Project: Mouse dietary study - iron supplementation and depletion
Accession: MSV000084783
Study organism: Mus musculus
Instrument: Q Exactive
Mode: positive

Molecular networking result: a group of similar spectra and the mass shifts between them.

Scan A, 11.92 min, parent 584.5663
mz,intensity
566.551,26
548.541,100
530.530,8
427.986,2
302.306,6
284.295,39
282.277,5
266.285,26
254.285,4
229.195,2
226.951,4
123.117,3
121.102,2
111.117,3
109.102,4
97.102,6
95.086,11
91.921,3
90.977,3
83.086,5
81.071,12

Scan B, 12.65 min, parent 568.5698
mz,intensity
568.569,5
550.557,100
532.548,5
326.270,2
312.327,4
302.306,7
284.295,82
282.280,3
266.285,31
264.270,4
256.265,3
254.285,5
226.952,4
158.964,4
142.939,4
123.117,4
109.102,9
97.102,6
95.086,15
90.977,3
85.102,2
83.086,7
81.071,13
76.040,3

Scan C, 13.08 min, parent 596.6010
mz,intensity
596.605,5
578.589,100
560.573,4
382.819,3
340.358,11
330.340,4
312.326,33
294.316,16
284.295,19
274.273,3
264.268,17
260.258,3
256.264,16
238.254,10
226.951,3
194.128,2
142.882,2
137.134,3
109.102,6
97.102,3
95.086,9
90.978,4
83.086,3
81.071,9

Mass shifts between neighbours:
C vs B: delta m/z 28.031, +C2H4
A vs B: delta m/z 15.996, +O

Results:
B: Main product ions: 550.557 C36H72NO2+, 284.295 C18H38NO+, 266.285 C18H36N+, 95.086 C7H11+. Cer 36:0;O2, C36H73NO3, [M+H]+ (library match).
C: Neutral losses: H2O (water) to 578.589. Tentative: Cer 38:0;O2 (C38H77NO3, [M+H]+).
A: B +O, so C36H73NO4 as [M+H]+; structure inferred from the neighbour only. Most simply an extra oxygen (hydroxylated or oxidized form), position undetermined.
